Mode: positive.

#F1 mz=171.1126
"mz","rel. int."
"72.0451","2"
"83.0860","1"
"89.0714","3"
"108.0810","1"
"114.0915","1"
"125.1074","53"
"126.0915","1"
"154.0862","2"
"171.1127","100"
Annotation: Likely formula C8H14N2O2 ([M+H]+, ion C8H15N2O2+). Class: Carboxylic acids and derivatives. Retention time: 7.7 min. Collision energy 35.
Fragment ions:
72.0451 C3H6NO+ (loss of C5H9NO)
89.0714 C3H9N2O+ (loss of C5H6O)
125.1074 C7H13N2+ (loss of CH2O2)
154.0862 C8H12NO2+ (loss of NH3)
171.1127 C8H15N2O2+ precursor

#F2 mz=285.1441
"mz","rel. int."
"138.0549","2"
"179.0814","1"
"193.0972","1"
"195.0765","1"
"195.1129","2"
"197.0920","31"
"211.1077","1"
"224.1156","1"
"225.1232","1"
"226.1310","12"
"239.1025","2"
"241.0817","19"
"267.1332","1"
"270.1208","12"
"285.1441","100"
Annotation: Level 2: Palythene | C13H20N2O5 | [M+H]+ | CC=CNC1=C(OC)C(=NCC(=O)O)CC(O)(CO)C1 Alternative with the same formula: CCC=NC1=C(OC)C(=NCC(=O)O)CC(O)(CO)C1. Belongs to Organic acids and derivatives / Carboxylic acids and derivatives. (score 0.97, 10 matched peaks). Retention time: 7.7 min. Collision energy 35.
Fragment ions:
138.0549 C7H8NO2+
179.0814 C9H11N2O2+
195.1129 C10H15N2O2+ (loss of C3H6O3)
197.0920 C9H13N2O3+ (loss of C4H8O2)
226.1310 C11H18N2O3+•
239.1025 C11H15N2O4+ (loss of C2H6O)
241.0817 C10H13N2O5+ (loss of C3H8)
270.1208 C12H18N2O5+•
285.1441 C13H21N2O5+ precursor

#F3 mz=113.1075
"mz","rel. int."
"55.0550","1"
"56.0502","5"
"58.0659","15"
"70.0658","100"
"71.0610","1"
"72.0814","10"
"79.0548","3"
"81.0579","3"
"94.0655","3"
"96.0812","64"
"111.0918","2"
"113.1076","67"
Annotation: Composition C6H13N2+; not identified further. Retention time: 7.8 min. Collision energy 35.
Fragment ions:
56.0502 C3H6N+ (loss of C3H7N)
58.0659 C3H8N+ (loss of C3H5N)
70.0658 C4H8N+ (loss of C2H5N)
72.0814 C4H10N+ (loss of C2H3N)
96.0812 C6H10N+ (loss of NH3)
113.1076 C6H13N2+ precursor

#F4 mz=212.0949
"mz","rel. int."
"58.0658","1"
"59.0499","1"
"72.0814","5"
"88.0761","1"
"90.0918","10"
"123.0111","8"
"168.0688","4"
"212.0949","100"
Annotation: Composition C7H18NO4S+; not identified further. Retention time: 7.8 min. Collision energy 35.
Fragment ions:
58.0658 C3H8N+
59.0499 C3H7O+
72.0814 C4H10N+
88.0761 C4H10NO+
90.0918 C4H12NO+
123.0111 C3H7O3S+ (loss of C4H11NO)
168.0688 C5H14NO3S+ (loss of C2H4O)
212.0949 C7H18NO4S+ precursor

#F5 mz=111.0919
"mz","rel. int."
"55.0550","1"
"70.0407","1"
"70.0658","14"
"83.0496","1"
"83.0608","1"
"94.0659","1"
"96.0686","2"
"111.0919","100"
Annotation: Composition C6H11N2+; not identified further. Retention time: 7.8 min. Collision energy 35.
Fragment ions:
55.0550 C4H7+ (loss of C2H4N2)
70.0658 C4H8N+ (loss of C2H3N)
83.0608 C4H7N2+ (loss of C2H4)
94.0659 C6H8N+ (loss of NH3)
111.0919 C6H11N2+ precursor

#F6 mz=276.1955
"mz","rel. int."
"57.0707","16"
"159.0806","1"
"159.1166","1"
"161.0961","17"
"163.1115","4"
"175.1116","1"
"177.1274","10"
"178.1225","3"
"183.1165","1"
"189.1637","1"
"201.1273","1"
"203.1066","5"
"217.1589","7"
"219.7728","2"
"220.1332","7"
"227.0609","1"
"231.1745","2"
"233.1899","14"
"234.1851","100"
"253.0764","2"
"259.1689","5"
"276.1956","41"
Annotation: Composition C17H26NO2+; not identified further. Retention time: 7.8 min. Collision energy 35.
Fragment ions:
57.0707 C4H9+
161.0961 C11H13O+
177.1274 C12H17O+ (loss of C5H9NO)
203.1066 C13H15O2+ (loss of C4H11N)
217.1589 C15H21O+ (loss of C2H5NO)
220.1332 C13H18NO2+ (loss of C4H8)
233.1899 C16H25O+ (loss of HNCO)
234.1851 C15H24NO+ (loss of C2H2O)
259.1689 C17H23O2+ (loss of NH3)
276.1956 C17H26NO2+ precursor
Chance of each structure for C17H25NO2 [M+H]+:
CC(C)(C)c1cc(C2CC(=O)N2)cc(C(C)(C)C)c1O (in silico) 0.10
3-(3,5-ditert-butyl-2-hydroxyphenyl)prop-2-enamide, CC(C)(C)c1cc(C=CC(N)=O)c(O)c(C(C)(C)C)c1 0.03
none of these 0.87

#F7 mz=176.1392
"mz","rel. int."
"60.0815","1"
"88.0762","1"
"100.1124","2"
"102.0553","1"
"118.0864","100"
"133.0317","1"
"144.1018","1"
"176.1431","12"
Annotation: Tentative composition C7H18N3O2+. Retention time: 7.8 min. Collision energy 35.
Fragment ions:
118.0864 C5H12NO2+ (loss of C2H6N2)
Chance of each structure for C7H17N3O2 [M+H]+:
3-[bis(2-hydroxyethyl)amino]propanimidamide, N=C(N)CCN(CCO)CCO 0.18
none of these 0.82

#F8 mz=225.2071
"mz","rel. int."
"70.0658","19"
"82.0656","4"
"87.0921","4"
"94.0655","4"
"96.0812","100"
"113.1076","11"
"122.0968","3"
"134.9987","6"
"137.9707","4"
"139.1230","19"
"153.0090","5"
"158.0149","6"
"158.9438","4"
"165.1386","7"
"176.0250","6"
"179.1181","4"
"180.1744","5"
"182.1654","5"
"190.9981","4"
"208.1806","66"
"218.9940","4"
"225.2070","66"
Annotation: Likely formula C12H24N4 ([M+H]+, ion C12H25N4+). Retention time: 7.8 min. Collision energy 35.
Fragment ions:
70.0658 C4H8N+
82.0656 C5H8N+
87.0921 C4H11N2+
96.0812 C6H10N+
113.1076 C6H13N2+
139.1230 C8H15N2+ (loss of C4H10N2)
165.1386 C10H17N2+ (loss of C2H8N2)
182.1654 C10H20N3+ (loss of C2H5N)
208.1806 C12H22N3+ (loss of NH3)
225.2070 C12H25N4+ precursor
Chance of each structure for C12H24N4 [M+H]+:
CC1CC2NC(C)NC3NC(C)CC(N1)C23 0.14
5,12-dimethyl-1,4,8,11-tetrazacyclotetradeca-4,11-diene, CC1=NCCNCCC(C)=NCCNCC1 0.10
CC1CC2NC(C)CC3NC(C)CC(N1)N32 0.04
none of these 0.72

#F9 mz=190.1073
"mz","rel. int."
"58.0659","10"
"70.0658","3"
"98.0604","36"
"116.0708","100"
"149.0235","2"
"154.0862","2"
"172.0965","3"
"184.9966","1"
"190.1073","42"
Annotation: Composition C8H16NO4+; not identified further. Class: Carboxylic acids and derivatives. Retention time: 7.8 min. Collision energy 35.
Fragment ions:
58.0659 C3H8N+
98.0604 C5H8NO+ (loss of C3H8O3)
116.0708 C5H10NO2+ (loss of C3H6O2)
190.1073 C8H16NO4+ precursor

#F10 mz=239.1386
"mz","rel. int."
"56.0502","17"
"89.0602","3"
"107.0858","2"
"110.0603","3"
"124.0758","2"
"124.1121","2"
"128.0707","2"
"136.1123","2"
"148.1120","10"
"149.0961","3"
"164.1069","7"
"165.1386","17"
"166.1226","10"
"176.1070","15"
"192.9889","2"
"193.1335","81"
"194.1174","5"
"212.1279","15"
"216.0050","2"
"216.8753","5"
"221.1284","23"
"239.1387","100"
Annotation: Composition C12H19N2O3+; not identified further. Class: Carboxylic acids and derivatives. Retention time: 7.8 min. Collision energy 35.
Fragment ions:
56.0502 C3H6N+
110.0603 C6H8NO+
148.1120 C10H14N+ (loss of C2H5NO3)
164.1069 C10H14NO+ (loss of C2H5NO2)
165.1386 C10H17N2+ (loss of C2H2O3)
166.1226 C10H16NO+ (loss of C2H3NO2)
176.1070 C11H14NO+ (loss of CH5NO2)
193.1335 C11H17N2O+ (loss of CH2O2)
194.1174 C11H16NO2+ (loss of CH3NO)
212.1279 C11H18NO3+ (loss of HCN)
221.1284 C12H17N2O2+ (loss of H2O)
239.1387 C12H19N2O3+ precursor
Chance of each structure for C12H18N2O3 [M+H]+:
O=C(O)C1C2CNCC(C2)C2CCCC(=O)N21 0.04
2-amino-6-(2-formyl-5-methylpyrrol-1-yl)hexanoic acid, Cc1ccc(C=O)n1CCCCC(N)C(=O)O (in silico) 0.04
O=C(O)C1CC2(CN1)CC1(CCCC1)NC2=O 0.03
none of these 0.89

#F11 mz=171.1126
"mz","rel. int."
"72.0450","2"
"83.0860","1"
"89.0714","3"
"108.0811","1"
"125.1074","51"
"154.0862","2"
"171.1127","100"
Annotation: Likely formula C8H14N2O2 ([M+H]+, ion C8H15N2O2+). Class: Carboxylic acids and derivatives. Retention time: 7.9 min. Collision energy 35.
Fragment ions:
72.0450 C3H6NO+ (loss of C5H9NO)
89.0714 C3H9N2O+ (loss of C5H6O)
125.1074 C7H13N2+ (loss of CH2O2)
171.1127 C8H15N2O2+ precursor

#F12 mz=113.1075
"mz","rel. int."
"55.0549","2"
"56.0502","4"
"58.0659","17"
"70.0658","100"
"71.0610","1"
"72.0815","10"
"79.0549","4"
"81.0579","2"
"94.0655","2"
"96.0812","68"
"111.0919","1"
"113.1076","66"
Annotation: Composition C6H13N2+; not identified further. Retention time: 7.9 min. Collision energy 35.
Fragment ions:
56.0502 C3H6N+ (loss of C3H7N)
58.0659 C3H8N+ (loss of C3H5N)
70.0658 C4H8N+ (loss of C2H5N)
72.0815 C4H10N+ (loss of C2H3N)
96.0812 C6H10N+ (loss of NH3)
113.1076 C6H13N2+ precursor

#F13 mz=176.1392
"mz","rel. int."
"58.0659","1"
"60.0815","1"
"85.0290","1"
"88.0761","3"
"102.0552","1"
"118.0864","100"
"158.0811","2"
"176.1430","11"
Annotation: Composition C7H18N3O2+; not identified further. Retention time: 8.0 min. Collision energy 35.
Fragment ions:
118.0864 C5H12NO2+ (loss of C2H6N2)
Chance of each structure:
3-[bis(2-hydroxyethyl)amino]propanimidamide, N=C(N)CCN(CCO)CCO as [M+H]+ 0.18
3-[Bis(2-hydroxyethyl)amino]propanenitrile, N#CCCN(CCO)CCO as [M+NH4]+ 0.04
none of these 0.78

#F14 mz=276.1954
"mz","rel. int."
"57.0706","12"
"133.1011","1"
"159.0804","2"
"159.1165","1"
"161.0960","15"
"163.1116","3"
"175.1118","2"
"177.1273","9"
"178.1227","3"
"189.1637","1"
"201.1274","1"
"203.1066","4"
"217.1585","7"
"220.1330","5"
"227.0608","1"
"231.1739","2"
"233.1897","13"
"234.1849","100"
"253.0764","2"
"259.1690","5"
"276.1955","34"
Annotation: Composition C17H26NO2+; not identified further. Retention time: 8.0 min. Collision energy 35.
Fragment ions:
57.0706 C4H9+
161.0960 C11H13O+
177.1273 C12H17O+ (loss of C5H9NO)
203.1066 C13H15O2+ (loss of C4H11N)
217.1585 C15H21O+ (loss of C2H5NO)
220.1330 C13H18NO2+ (loss of C4H8)
233.1897 C16H25O+ (loss of HNCO)
234.1849 C15H24NO+ (loss of C2H2O)
259.1690 C17H23O2+ (loss of NH3)
276.1955 C17H26NO2+ precursor

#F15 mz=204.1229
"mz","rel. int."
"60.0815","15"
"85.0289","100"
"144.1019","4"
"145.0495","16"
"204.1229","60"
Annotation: Composition C9H18NO4+; not identified further. Class: Carboxylic acids and derivatives. Retention time: 8.0 min. Collision energy 35.
Fragment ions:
60.0815 C3H10N+
85.0289 C4H5O2+
145.0495 C6H9O4+ (loss of C3H9N)
204.1229 C9H18NO4+ precursor

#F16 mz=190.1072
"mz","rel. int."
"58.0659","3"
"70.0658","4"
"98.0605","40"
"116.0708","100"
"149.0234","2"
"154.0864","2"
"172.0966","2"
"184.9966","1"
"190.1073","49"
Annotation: Composition C8H16NO4+; not identified further. Class: Carboxylic acids and derivatives. Retention time: 8.0 min. Collision energy 35.
Fragment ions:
70.0658 C4H8N+
98.0605 C5H8NO+ (loss of C3H8O3)
116.0708 C5H10NO2+ (loss of C3H6O2)
190.1073 C8H16NO4+ precursor

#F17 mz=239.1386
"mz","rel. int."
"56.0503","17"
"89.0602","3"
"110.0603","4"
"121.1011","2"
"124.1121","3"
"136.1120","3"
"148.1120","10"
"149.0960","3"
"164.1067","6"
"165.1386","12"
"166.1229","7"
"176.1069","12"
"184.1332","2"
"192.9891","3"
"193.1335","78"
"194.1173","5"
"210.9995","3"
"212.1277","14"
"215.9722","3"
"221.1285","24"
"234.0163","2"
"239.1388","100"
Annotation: Composition C12H19N2O3+; not identified further. Retention time: 8.0 min. Collision energy 35.
Fragment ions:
56.0503 C3H6N+
110.0603 C6H8NO+
148.1120 C10H14N+ (loss of C2H5NO3)
164.1067 C10H14NO+ (loss of C2H5NO2)
165.1386 C10H17N2+ (loss of C2H2O3)
166.1229 C10H16NO+ (loss of C2H3NO2)
176.1069 C11H14NO+ (loss of CH5NO2)
193.1335 C11H17N2O+ (loss of CH2O2)
194.1173 C11H16NO2+ (loss of CH3NO)
212.1277 C11H18NO3+ (loss of HCN)
221.1285 C12H17N2O2+ (loss of H2O)
239.1388 C12H19N2O3+ precursor
Chance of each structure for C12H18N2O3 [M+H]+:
O=C(O)C1C2CNCC(C2)C2CCCC(=O)N21 0.04
2-amino-6-(2-formyl-5-methylpyrrol-1-yl)hexanoic acid, Cc1ccc(C=O)n1CCCCC(N)C(=O)O (in silico) 0.04
O=C(O)C1CC2(CN1)CC1(CCCC1)NC2=O 0.03
none of these 0.89

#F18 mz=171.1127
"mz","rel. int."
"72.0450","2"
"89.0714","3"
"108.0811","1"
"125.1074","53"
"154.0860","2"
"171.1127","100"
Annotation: Likely formula C8H14N2O2 ([M+H]+, ion C8H15N2O2+). Retention time: 8.1 min. Collision energy 35.
Fragment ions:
89.0714 C3H9N2O+ (loss of C5H6O)
125.1074 C7H13N2+ (loss of CH2O2)
154.0860 C8H12NO2+ (loss of NH3)
171.1127 C8H15N2O2+ precursor

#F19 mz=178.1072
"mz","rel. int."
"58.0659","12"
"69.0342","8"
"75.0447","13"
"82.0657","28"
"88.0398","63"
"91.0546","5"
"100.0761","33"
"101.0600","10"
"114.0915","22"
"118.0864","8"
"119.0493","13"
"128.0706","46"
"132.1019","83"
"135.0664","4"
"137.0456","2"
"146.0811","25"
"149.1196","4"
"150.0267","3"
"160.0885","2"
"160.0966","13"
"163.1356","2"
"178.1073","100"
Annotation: Likely formula C7H15NO4 ([M+H]+, ion C7H16NO4+). Class: Carboxylic acids and derivatives. Retention time: 8.1 min. Collision energy 35.
Fragment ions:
58.0659 C3H8N+
69.0342 C4H5O+
75.0447 C3H7O2+
82.0657 C5H8N+ (loss of C2H8O4)
88.0398 C3H6NO2+ (loss of C4H10O2)
100.0761 C5H10NO+ (loss of C2H6O3)
101.0600 C5H9O2+ (loss of C2H7NO2)
114.0915 C6H12NO+ (loss of CH2O2 + H2O)
118.0864 C5H12NO2+ (loss of C2H4O2)
128.0706 C6H10NO2+ (loss of CH6O2)
132.1019 C6H14NO2+ (loss of CH2O2)
135.0664 C5H11O4+ (loss of C2H5N)
146.0811 C6H12NO3+ (loss of CH4O)
160.0966 C7H14NO3+ (loss of H2O)
178.1073 C7H16NO4+ precursor

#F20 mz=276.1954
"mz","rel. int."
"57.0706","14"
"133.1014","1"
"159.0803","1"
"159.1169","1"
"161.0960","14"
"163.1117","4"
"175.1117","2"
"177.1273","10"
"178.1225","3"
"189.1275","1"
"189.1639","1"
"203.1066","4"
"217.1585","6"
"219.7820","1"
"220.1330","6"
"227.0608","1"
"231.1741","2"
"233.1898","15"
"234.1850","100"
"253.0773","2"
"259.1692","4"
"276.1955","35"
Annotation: Composition C17H26NO2+; not identified further. Retention time: 8.2 min. Collision energy 35.
Fragment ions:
57.0706 C4H9+
161.0960 C11H13O+
177.1273 C12H17O+ (loss of C5H9NO)
203.1066 C13H15O2+ (loss of C4H11N)
217.1585 C15H21O+ (loss of C2H5NO)
220.1330 C13H18NO2+ (loss of C4H8)
233.1898 C16H25O+ (loss of HNCO)
234.1850 C15H24NO+ (loss of C2H2O)
259.1692 C17H23O2+ (loss of NH3)
276.1955 C17H26NO2+ precursor

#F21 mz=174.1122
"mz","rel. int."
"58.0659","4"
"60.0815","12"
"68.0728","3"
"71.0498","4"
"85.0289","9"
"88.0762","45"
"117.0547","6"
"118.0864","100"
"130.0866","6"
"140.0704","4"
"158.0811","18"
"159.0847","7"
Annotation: Composition C8H16NO3+; not identified further. Retention time: 8.2 min. Collision energy 35.
Fragment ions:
58.0659 C3H8N+
60.0815 C3H10N+
85.0289 C4H5O2+ (loss of C4H11NO)
88.0762 C4H10NO+ (loss of C4H6O2)
117.0547 C5H9O3+ (loss of C3H7N)
118.0864 C5H12NO2+ (loss of C3H4O)
130.0866 C6H12NO2+ (loss of C2H4O)
140.0704 C7H10NO2+ (loss of CH6O)
158.0811 C7H12NO3+ (loss of CH4)

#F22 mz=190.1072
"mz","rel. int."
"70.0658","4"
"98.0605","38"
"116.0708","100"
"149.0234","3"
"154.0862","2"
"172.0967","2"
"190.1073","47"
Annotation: Composition C8H16NO4+; not identified further. Class: Carboxylic acids and derivatives. Retention time: 8.2 min. Collision energy 35.
Fragment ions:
70.0658 C4H8N+
98.0605 C5H8NO+ (loss of C3H8O3)
116.0708 C5H10NO2+ (loss of C3H6O2)
190.1073 C8H16NO4+ precursor

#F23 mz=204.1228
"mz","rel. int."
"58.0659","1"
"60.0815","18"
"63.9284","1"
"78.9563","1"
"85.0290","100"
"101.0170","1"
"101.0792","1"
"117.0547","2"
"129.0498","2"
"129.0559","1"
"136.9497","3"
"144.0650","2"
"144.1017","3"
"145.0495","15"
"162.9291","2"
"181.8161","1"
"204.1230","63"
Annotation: Composition C9H18NO4+; not identified further. Class: Carboxylic acids and derivatives. Retention time: 8.2 min. Collision energy 35.
Fragment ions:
60.0815 C3H10N+
85.0290 C4H5O2+
145.0495 C6H9O4+ (loss of C3H9N)
204.1230 C9H18NO4+ precursor

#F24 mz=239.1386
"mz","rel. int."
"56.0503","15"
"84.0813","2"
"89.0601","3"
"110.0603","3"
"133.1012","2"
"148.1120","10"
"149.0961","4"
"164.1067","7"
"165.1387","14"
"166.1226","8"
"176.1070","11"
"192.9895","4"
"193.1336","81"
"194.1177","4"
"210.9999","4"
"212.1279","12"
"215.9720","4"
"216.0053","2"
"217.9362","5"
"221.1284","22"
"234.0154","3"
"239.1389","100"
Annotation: Composition C12H19N2O3+; not identified further. Class: Carboxylic acids and derivatives. Retention time: 8.2 min. Collision energy 35.
Fragment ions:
56.0503 C3H6N+
110.0603 C6H8NO+
148.1120 C10H14N+ (loss of C2H5NO3)
149.0961 C10H13O+ (loss of C2H6N2O2)
164.1067 C10H14NO+ (loss of C2H5NO2)
165.1387 C10H17N2+ (loss of C2H2O3)
166.1226 C10H16NO+ (loss of C2H3NO2)
176.1070 C11H14NO+ (loss of CH5NO2)
193.1336 C11H17N2O+ (loss of CH2O2)
194.1177 C11H16NO2+ (loss of CH3NO)
212.1279 C11H18NO3+ (loss of HCN)
221.1284 C12H17N2O2+ (loss of H2O)
239.1389 C12H19N2O3+ precursor
Chance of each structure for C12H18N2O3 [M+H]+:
O=C(O)C1C2CNCC(C2)C2CCCC(=O)N21 0.04
2-amino-6-(2-formyl-5-methylpyrrol-1-yl)hexanoic acid, Cc1ccc(C=O)n1CCCCC(N)C(=O)O (in silico) 0.04
O=C(O)C1CC2(CN1)CC1(CCCC1)NC2=O 0.03
none of these 0.89

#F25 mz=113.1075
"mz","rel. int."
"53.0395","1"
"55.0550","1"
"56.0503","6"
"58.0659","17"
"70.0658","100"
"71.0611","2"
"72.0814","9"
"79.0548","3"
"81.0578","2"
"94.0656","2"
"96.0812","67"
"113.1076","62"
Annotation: Likely formula C6H12N2 ([M+H]+, ion C6H13N2+). Retention time: 8.2 min. Collision energy 35.
Fragment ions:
56.0503 C3H6N+ (loss of C3H7N)
58.0659 C3H8N+ (loss of C3H5N)
70.0658 C4H8N+ (loss of C2H5N)
72.0814 C4H10N+ (loss of C2H3N)
96.0812 C6H10N+ (loss of NH3)
113.1076 C6H13N2+ precursor

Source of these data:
Mass spectrometer: Q Exactive
Run details: method: HILIC positive mode DDA; run type: pooled QC; material: Marine particulate matter; chromatography: HILIC; SeQuant ZIC- pHILIC (150 x 2.1mm,5um)
Project: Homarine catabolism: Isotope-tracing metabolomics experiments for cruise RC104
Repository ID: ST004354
